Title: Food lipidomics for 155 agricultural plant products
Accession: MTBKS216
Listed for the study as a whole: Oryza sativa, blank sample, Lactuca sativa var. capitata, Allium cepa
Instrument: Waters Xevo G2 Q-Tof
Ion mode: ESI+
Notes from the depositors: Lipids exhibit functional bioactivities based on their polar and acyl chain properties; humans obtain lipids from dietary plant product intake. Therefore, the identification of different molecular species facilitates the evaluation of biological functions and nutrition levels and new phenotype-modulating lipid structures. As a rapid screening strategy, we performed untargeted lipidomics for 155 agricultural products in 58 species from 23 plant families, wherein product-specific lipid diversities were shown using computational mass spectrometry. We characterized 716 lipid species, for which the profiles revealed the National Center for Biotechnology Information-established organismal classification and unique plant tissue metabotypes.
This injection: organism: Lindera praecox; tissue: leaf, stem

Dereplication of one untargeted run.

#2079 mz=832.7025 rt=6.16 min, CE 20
LOW ABUNDANCE: 121.102,135.121,147.113,161.132 [C12H17+],175.145,203.176,215.178 [C16H23+],243.211 [C18H27+],257.229,261.248,287.278,299.253,315.301,383.277,399.386
LESS ABUNDANT: 398.386,401.289 [C22H41O6+]
ABUNDANT: 397.381 [C29H49+]
Assignment: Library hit: Sitoindoside I; C51H90O7; [M+NH4]+; CCCCCCCCCCCCCCCC(=O)OCC1OC(OC2CCC3(C)C(=CCC4C3CCC3(C)C(C(C)CCC(CC)C(C)C)CCC43)C2)C(O)C(O)C1O. Branching and double-bond position are not determined by this spectrum. (Lipids and lipid-like molecules / Steroids and steroid derivatives)

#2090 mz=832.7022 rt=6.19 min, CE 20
LOW ABUNDANCE: 109.101 [C8H13+],123.109,135.116,147.116 [C11H15+],161.132 [C12H17+],163.146,175.148 [C13H19+],229.191,239.238 [C16H31O+],243.211 [C18H27+],261.256 [C19H33+],299.273 [C22H35+],383.281,397.319,399.388,401.290 [C22H41O6+]
LESS ABUNDANT: 398.384
ABUNDANT: 397.382 [C29H49+]
Assignment: Level 2: Sitoindoside I | C51H90O7 | [M+NH4]+ | CCCCCCCCCCCCCCCC(=O)OCC1OC(OC2CCC3(C)C(=CCC4C3CCC3(C)C(C(C)CCC(CC)C(C)C)CCC43)C2)C(O)C(O)C1O Chain isomers are possible. Compound class: Lipids and lipid-like molecules / Steroids and steroid derivatives.

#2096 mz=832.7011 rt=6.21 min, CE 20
LOW ABUNDANCE: 135.117 [C10H15+],147.113,147.122,149.128,161.132 [C12H17+],162.134,163.149 [C12H19+],175.147,203.178,257.237,315.299,383.272,398.401,399.387,401.302
LESS ABUNDANT: 398.386,401.289 [C22H41O6+]
ABUNDANT: 397.382 [C29H49+]
Assignment: Sitoindoside I, C51H90O7, [M+NH4]+, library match (level 2). SMILES CCCCCCCCCCCCCCCC(=O)OCC1OC(OC2CCC3(C)C(=CCC4C3CCC3(C)C(C(C)CCC(CC)C(C)C)CCC43)C2)C(O)C(O)C1O Branching and double-bond position are not determined by this spectrum. Class: Lipids and lipid-like molecules / Steroids and steroid derivatives.

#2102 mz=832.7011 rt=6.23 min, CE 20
LOW ABUNDANCE: 127.040,135.106,135.117 [C10H15+],147.115,149.132 [C11H17+],161.130,162.137,163.148 [C12H19+],175.149,189.159,239.243,243.213,383.275,398.367,399.393,401.288 [C22H41O6+]
LESS ABUNDANT: 398.386
ABUNDANT: 397.380 [C29H49+]
Assignment: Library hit: Sitoindoside I; C51H90O7; [M+NH4]+; CCCCCCCCCCCCCCCC(=O)OCC1OC(OC2CCC3(C)C(=CCC4C3CCC3(C)C(C(C)CCC(CC)C(C)C)CCC43)C2)C(O)C(O)C1O. Chain isomers are possible. (Lipids and lipid-like molecules > Steroids and steroid derivatives)

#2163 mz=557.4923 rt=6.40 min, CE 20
LOW ABUNDANCE: 119.041,119.049 [C8H7O+],147.020,148.044,149.050,166.055,167.055
ABUNDANT: 147.044 [C9H7O2+],165.053
Assignment: Composition C37H65O3+; not identified further. Another ion of the same compound would help confirm this.

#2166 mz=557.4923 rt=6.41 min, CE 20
LOW ABUNDANCE: 119.050 [C8H7O+],148.047,166.061
ABUNDANT: 147.043 [C9H7O2+],165.055 [C9H9O3+]
Assignment: Composition C37H65O3+; not identified further. Class: Cinnamic acids and derivatives.

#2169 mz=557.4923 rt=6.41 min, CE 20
LOW ABUNDANCE: 119.049,148.047,166.056
ABUNDANT: 147.043 [C9H7O2+],165.054 [C9H9O3+]
Assignment: Composition C37H65O3+; not identified further. Class: Cinnamic acids and derivatives.

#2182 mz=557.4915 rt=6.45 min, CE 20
LOW ABUNDANCE: 119.047,148.047,166.055,166.064
LESS ABUNDANT: 165.054 [C9H9O3+]
ABUNDANT: 147.043 [C9H7O2+]
Assignment: Ion C37H65O3+, likely [M+H]+ of C37H64O3; structure open. Class: Cinnamic acids and derivatives.
Structure candidates for C37H64O3 [M+H]+, most likely first: octacosyl 3-(4-hydroxyphenyl)prop-2-enoate, CCCCCCCCCCCCCCCCCCCCCCCCCCCCOC(=O)C=Cc1ccc(O)cc1 0.49; something else 0.51

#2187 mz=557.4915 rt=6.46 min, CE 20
LOW ABUNDANCE: 119.047,148.047,166.055
LESS ABUNDANT: 165.054 [C9H9O3+]
ABUNDANT: 147.043 [C9H7O2+]
Assignment: Ion C37H65O3+, likely [M+H]+ of C37H64O3; structure open. Class: Cinnamic acids and derivatives.
Structure candidates for C37H64O3 [M+H]+, most likely first: octacosyl 3-(4-hydroxyphenyl)prop-2-enoate, CCCCCCCCCCCCCCCCCCCCCCCCCCCCOC(=O)C=Cc1ccc(O)cc1 0.49; something else 0.51

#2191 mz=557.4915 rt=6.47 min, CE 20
LOW ABUNDANCE: 119.047,148.047,166.059
ABUNDANT: 147.043 [C9H7O2+],165.054 [C9H9O3+]
Assignment: Ion C37H65O3+, likely [M+H]+ of C37H64O3; structure open. Class: Cinnamic acids and derivatives.
Structure candidates for C37H64O3 [M+H]+, most likely first: octacosyl 3-(4-hydroxyphenyl)prop-2-enoate, CCCCCCCCCCCCCCCCCCCCCCCCCCCCOC(=O)C=Cc1ccc(O)cc1 0.49; something else 0.51

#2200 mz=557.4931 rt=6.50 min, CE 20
LOW ABUNDANCE: 119.047,166.057
LESS ABUNDANT: 148.045
ABUNDANT: 147.043 [C9H7O2+],165.055 [C9H9O3+]
Assignment: Ion C37H65O3+, likely [M+H]+ of C37H64O3; structure open. Class: Cinnamic acids and derivatives.
Structure candidates for C37H64O3 [M+H]+, most likely first: octacosyl 3-(4-hydroxyphenyl)prop-2-enoate, CCCCCCCCCCCCCCCCCCCCCCCCCCCCOC(=O)C=Cc1ccc(O)cc1 0.49; something else 0.51

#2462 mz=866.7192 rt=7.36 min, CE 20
LOW ABUNDANCE: 838.886,850.698
LESS ABUNDANT: 105.074,121.102,135.115,137.136,159.119,261.225,464.416,569.472,571.390 [C34H53NO6+•],572.457,572.481 [C37H64O4+•],595.473 [C39H63O4+],596.478 [C39H64O4+•],849.690,866.713 [C55H96NO6+ (precursor)]
ABUNDANT: 571.473 [C37H63O4+]
Assignment: Level 3: TG 52:7 | C55H92O6 | [M+NH4]+.

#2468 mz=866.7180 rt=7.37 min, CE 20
LOW ABUNDANCE: 119.084,121.105,123.122,149.128,243.211 [C18H27+],273.230,849.705
LESS ABUNDANT: 261.220 [C18H29O+],335.262 [C24H33N+•],572.303,572.479 [C37H64O4+•],572.504 [C37H66NO3+],595.468,595.485,596.475,597.488 [C39H65O4+],850.703 [C55H94O6+•]
ABUNDANT: 571.469 [C37H63O4+]
Assignment: [M+NH4]+ of TG 52:7, C55H92O6 (rule-based lipid annotation). Sum composition; the individual chains are not resolved.

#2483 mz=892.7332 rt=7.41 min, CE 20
LOW ABUNDANCE: 107.086 [C8H11+],109.103,121.102,135.116 [C10H15+],149.134,161.134,243.211 [C18H27+],335.259 [C21H35O3+],877.715
LESS ABUNDANT: 261.220 [C18H29O+],595.468 [C39H63O4+],596.475,598.490,599.500 [C39H67O4+],875.709 [C57H95O6+],876.708 [C56H94NO6+],892.733 [C57H98NO6+ (precursor)]
ABUNDANT: 597.483
Assignment: Lipid: TG 54:8 (C57H94O6, [M+NH4]+). Sum composition; the individual chains are not resolved.

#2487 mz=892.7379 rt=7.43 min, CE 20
LOW ABUNDANCE: 107.086 [C8H11+],109.102 [C8H13+],121.101,133.101 [C10H13+],135.117 [C10H15+],147.116 [C11H15+],149.131,161.133 [C12H17+],317.249 [C21H33O2+]
LESS ABUNDANT: 261.221 [C18H29O+],596.474,598.489,599.502 [C39H67O4+],875.712 [C57H95O6+],876.719 [C57H96O6+•],892.736 [C57H98NO6+ (precursor)]
ABUNDANT: 595.472 [C39H63O4+],597.486 [C39H65O4+]
Assignment: [M+NH4]+ of TG 54:8, C57H94O6 (rule-based lipid annotation). Sum composition; the individual chains are not resolved.

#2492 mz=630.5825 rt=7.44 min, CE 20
LOW ABUNDANCE: 119.051,146.984,148.044,166.059,167.067,580.334,614.555
LESS ABUNDANT: 613.553 [C41H73O3+]
ABUNDANT: 147.045 [C9H7O2+],165.055 [C9H9O3+]
Assignment: Ion C41H76NO3+, likely [M+NH4]+ of C41H72O3; structure open. Class: Cinnamic acids and derivatives.
Structure candidates for C41H72O3 [M+NH4]+, most likely first: Randilongin, CCCCCCCCCCCCCCCCCCCCCCCCCCCCCCCCOC(=O)C=Cc1ccc(O)cc1 0.46; something else 0.54

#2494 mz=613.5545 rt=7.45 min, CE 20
LOW ABUNDANCE: 119.048,119.055,147.013,148.043,148.051,166.051,166.062
ABUNDANT: 147.044 [C9H7O2+],165.055 [C9H9O3+]
Assignment: Ion C41H73O3+, likely [M+H]+ of C41H72O3; structure open. Class: Cinnamic acids and derivatives.
Structure candidates for C41H72O3 [M+H]+, most likely first: Randilongin, CCCCCCCCCCCCCCCCCCCCCCCCCCCCCCCCOC(=O)C=Cc1ccc(O)cc1 0.48; something else 0.52

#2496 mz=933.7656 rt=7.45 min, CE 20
LOW ABUNDANCE: 261.220 [C18H29O+],386.358,477.412 [C34H53O+],621.561 [C43H73O2+],917.770
LESS ABUNDANT: 127.147,234.228,313.267,541.484 [C33H65O5+]
ABUNDANT: 205.191 [C10H25N2O2+]
Assignment: Composition C59H101N2O6+; not identified further. Another ion of the same compound would help confirm this.

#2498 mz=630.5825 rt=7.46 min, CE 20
LOW ABUNDANCE: 119.058,147.016,148.048,148.058,148.111,149.050,165.027,166.054,166.063,233.168,527.430,613.547,613.582,614.565,617.580
ABUNDANT: 147.045 [C9H7O2+],165.055 [C9H9O3+]
Assignment: Ion C41H76NO3+, likely [M+NH4]+ of C41H72O3; structure open. Class: Cinnamic acids and derivatives.
Structure candidates for C41H72O3 [M+NH4]+, most likely first: Randilongin, CCCCCCCCCCCCCCCCCCCCCCCCCCCCCCCCOC(=O)C=Cc1ccc(O)cc1 0.46; something else 0.54

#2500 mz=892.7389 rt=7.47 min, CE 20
LOW ABUNDANCE: 109.102,121.102,133.101,135.117 [C10H15+],149.133 [C11H17+],161.129,173.131,263.235,335.258
LESS ABUNDANT: 261.221 [C18H29O+],595.471 [C39H63O4+],596.476,598.491,599.498,875.708 [C57H95O6+],876.717 [C57H96O6+•],892.737 [C57H98NO6+ (precursor)]
ABUNDANT: 597.487 [C39H65O4+]
Assignment: [M+NH4]+ of TG 54:8, C57H94O6 (rule-based lipid annotation). Sum composition; the individual chains are not resolved.

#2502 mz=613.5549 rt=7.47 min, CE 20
LOW ABUNDANCE: 119.052,147.024,147.928,148.048,149.054,161.899,161.932,166.058
ABUNDANT: 147.045 [C9H7O2+],165.055 [C9H9O3+]
Assignment: Ion C41H73O3+, likely [M+H]+ of C41H72O3; structure open. Class: Cinnamic acids and derivatives.
Structure candidates for C41H72O3 [M+H]+, most likely first: Randilongin, CCCCCCCCCCCCCCCCCCCCCCCCCCCCCCCCOC(=O)C=Cc1ccc(O)cc1 0.48; something else 0.52

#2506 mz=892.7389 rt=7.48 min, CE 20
LOW ABUNDANCE: 109.101 [C8H13+],121.101,133.099,135.116 [C10H15+],161.133 [C12H17+],243.214,263.234,317.248 [C21H33O2+],877.721
LESS ABUNDANT: 261.221 [C18H29O+],596.476,598.492,599.496,875.711 [C57H95O6+],876.711 [C56H94NO6+],892.736 [C57H98NO6+ (precursor)]
ABUNDANT: 595.473 [C39H63O4+],597.488 [C39H65O4+]
Assignment: [M+NH4]+ of TG 54:8, C57H94O6 (rule-based lipid annotation).

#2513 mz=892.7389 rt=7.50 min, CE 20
LOW ABUNDANCE: 109.102 [C8H13+],121.102,135.117 [C10H15+],243.211,259.202,262.225,317.249 [C21H33O2+],335.259 [C21H35O3+],875.739,876.717
LESS ABUNDANT: 261.220 [C18H29O+],595.472 [C39H63O4+],596.479 [C39H64O4+•],598.491,599.500 [C39H67O4+],875.701,892.742 [C57H98NO6+ (precursor)]
ABUNDANT: 597.488 [C39H65O4+]
Assignment: [M+NH4]+ of TG 54:8, C57H94O6 (rule-based lipid annotation). Sum composition; the individual chains are not resolved.

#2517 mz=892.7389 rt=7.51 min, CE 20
LOW ABUNDANCE: 109.100 [C8H13+],121.103,123.117 [C9H15+],135.117 [C10H15+],149.127,161.134,317.246 [C21H33O2+],875.682
LESS ABUNDANT: 261.222 [C18H29O+],595.469 [C39H63O4+],596.465 [C38H62NO4+],596.486 [C35H66NO6+],598.495 [C39H66O4+•],599.496,875.726,876.724 [C57H96O6+•],892.739 [C57H98NO6+ (precursor)]
ABUNDANT: 597.486 [C39H65O4+]
Assignment: [M+NH4]+ of TG 54:8, C57H94O6 (rule-based lipid annotation). Only the total of carbons and double bonds is known.

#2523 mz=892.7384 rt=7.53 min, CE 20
LOW ABUNDANCE: 109.103,161.116,243.212 [C18H27+],263.234,317.247 [C21H33O2+],335.263,595.435 [C38H59O5+],596.459,599.516 [C43H67O+]
LESS ABUNDANT: 149.131,261.224,595.471 [C39H63O4+],596.486 [C35H66NO6+],598.496,875.716 [C57H95O6+],876.704 [C56H94NO6+],892.734 [C57H98NO6+ (precursor)]
ABUNDANT: 597.492 [C39H65O4+]
Assignment: Level 3: TG 54:8 | C57H94O6 | [M+NH4]+.

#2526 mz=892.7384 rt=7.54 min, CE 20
LOW ABUNDANCE: 109.105,135.128,149.131 [C11H17+],163.150,243.210 [C18H27+],259.205 [C18H27O+],337.262,596.467 [C38H62NO4+],602.476 [C37H64NO5+]
LESS ABUNDANT: 121.097,233.228 [C17H29+],261.224,595.476 [C39H63O4+],598.497,599.501,875.714 [C57H95O6+],892.746 [C57H98NO6+ (precursor)]
ABUNDANT: 597.492 [C39H65O4+]
Assignment: Lipid: TG 54:8 (C57H94O6, [M+NH4]+). Sum composition; the individual chains are not resolved.

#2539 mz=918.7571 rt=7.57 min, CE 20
LESS ABUNDANT: 109.104,121.101,123.118,190.173,243.213,261.224,335.252,397.381 [C29H49+],595.471 [C39H63O4+],595.498 [C39H65NO3+•],596.463,624.495 [C40H66NO4+],624.527 [C45H68O+•],625.522,901.675,902.714
ABUNDANT: 623.501 [C41H67O4+],918.746 [C59H100NO6+ (precursor)]
Assignment: Composition C59H100NO6+; not identified further. Class: Glycerolipids.

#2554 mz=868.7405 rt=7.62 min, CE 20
LOW ABUNDANCE: 107.090,109.105,571.453,851.707 [C55H95O6+],852.682
LESS ABUNDANT: 149.133 [C11H17+],151.141,261.219,571.488,572.477 [C37H64O4+•],574.490,593.276,595.473 [C39H63O4+],596.467 [C38H62NO4+],597.497,598.503 [C35H68NO6+],868.735 [C55H98NO6+ (precursor)]
ABUNDANT: 573.485 [C37H65O4+]
Assignment: Composition C55H98NO6+; not identified further. Class: Glycerolipids.

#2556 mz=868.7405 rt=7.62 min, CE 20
LOW ABUNDANCE: 109.099,121.104,593.259,596.482,742.592,852.701
LESS ABUNDANT: 109.087,259.200,261.223,571.466,572.481 [C37H64O4+•],574.469,574.500,595.472 [C39H63O4+],597.487 [C39H65O4+],598.472,868.742 [C55H98NO6+ (precursor)]
ABUNDANT: 573.491 [C37H65O4+]
Assignment: Level 3: TG 52:6 | C55H94O6 | [M+NH4]+.
